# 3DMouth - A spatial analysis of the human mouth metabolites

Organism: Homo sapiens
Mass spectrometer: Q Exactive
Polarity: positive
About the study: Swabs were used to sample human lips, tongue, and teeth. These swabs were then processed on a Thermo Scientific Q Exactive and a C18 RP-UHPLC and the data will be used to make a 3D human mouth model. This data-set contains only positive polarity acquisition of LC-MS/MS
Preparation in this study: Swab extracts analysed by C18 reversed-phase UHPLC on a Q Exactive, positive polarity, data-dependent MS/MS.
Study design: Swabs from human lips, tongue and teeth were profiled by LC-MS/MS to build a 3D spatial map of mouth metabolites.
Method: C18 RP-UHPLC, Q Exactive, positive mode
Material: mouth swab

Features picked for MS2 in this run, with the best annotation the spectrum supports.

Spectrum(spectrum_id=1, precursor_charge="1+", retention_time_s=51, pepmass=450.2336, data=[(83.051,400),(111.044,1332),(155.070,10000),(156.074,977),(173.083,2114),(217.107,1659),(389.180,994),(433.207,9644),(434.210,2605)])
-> Composition C20H36NO10+; not identified further. Likely class: Carboxylic acids and derivatives.
Annotated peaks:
  433.207 C20H33O10+ (NH3 lost)
  389.180 C18H29O9+ (C2H7NO lost)
  217.107 C10H17O5+
  111.044 C6H7O2+
  83.051 C5H7O+

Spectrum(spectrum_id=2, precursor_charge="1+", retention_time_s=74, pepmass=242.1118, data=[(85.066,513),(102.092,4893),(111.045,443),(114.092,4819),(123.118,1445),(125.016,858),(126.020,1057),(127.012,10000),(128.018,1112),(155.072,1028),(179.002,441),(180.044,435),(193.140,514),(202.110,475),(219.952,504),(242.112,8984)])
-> No confident match or formula.

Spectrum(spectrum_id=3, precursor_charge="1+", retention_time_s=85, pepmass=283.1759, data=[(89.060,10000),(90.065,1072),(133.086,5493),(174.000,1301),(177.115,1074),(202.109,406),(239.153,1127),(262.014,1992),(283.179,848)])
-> C12H26O7, seen as [M+H]+; assigned to Hexaethylene glycol, OCCOCCOCCOCCOCCOCCO.
Annotated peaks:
  283.179 C12H27O7+ (precursor)
  177.115 C8H17O4+
  89.060 C4H9O2+
Structure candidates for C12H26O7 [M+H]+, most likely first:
  0.92 Hexaethylene glycol, OCCOCCOCCOCCOCCOCCO
  0.08 something else

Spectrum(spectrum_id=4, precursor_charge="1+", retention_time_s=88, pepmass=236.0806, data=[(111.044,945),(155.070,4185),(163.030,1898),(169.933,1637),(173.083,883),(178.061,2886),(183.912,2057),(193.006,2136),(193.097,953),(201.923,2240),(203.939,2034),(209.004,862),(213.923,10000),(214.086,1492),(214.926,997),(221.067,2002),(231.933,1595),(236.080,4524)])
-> No confident match or formula.

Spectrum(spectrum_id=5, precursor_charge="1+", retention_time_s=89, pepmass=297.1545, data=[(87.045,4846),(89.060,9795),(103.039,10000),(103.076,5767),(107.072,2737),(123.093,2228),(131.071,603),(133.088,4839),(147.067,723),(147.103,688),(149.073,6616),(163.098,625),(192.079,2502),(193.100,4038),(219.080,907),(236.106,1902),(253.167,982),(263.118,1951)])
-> C12H25O8+; most likely C12H24O8 as [M+H]+. No structure assigned.
Annotated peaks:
  253.167 C11H25O6+ (CO2 lost)
  163.098 C7H15O4+
  147.103 C7H15O3+
  147.067 C6H11O4+
  131.071 C6H11O3+
  107.072 C4H11O3+
  103.076 C5H11O2+
  103.039 C4H7O3+
  89.060 C4H9O2+
  87.045 C4H7O2+

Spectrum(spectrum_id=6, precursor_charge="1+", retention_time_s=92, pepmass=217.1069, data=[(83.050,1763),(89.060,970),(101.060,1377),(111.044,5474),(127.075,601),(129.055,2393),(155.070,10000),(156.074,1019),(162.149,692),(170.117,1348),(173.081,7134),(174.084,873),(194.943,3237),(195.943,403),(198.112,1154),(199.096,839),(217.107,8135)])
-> Composition C10H17O5+; not identified further.
Annotated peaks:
  217.107 C10H17O5+ (precursor)
  199.096 C10H15O4+ (H2O lost)
  173.081 C8H13O4+ (C2H4O lost)
  129.055 C6H9O3+ (C4H8O2 lost)
  127.075 C7H11O2+ (C3H6O3 lost)
  111.044 C6H7O2+
  101.060 C5H9O2+
  89.060 C4H9O2+
  83.050 C5H7O+

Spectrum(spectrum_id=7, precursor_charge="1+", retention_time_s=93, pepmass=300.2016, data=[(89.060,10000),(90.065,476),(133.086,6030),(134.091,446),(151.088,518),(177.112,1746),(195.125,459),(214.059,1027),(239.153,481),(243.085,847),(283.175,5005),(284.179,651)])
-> C12H26O7, seen as [M+NH4]+; assigned to Hexaethylene glycol, OCCOCCOCCOCCOCCOCCO. Likely class: Organooxygen compounds.
Annotated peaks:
  283.175 C12H27O7+ (NH3 lost)
  89.060 C4H9O2+
Structure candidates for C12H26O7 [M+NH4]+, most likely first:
  0.93 Hexaethylene glycol, OCCOCCOCCOCCOCCOCCO
  0.07 something else

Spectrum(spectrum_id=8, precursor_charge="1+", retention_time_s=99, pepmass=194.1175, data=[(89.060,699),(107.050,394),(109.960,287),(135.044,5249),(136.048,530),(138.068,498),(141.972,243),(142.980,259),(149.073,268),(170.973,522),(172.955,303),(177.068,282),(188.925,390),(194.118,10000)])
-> Composition C11H16NO2+; not identified further.
Annotated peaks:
  194.118 C11H16NO2+ (precursor)
  135.044 C8H7O2+ (C3H9N lost)
  107.050 C7H7O+ (C4H9NO lost)
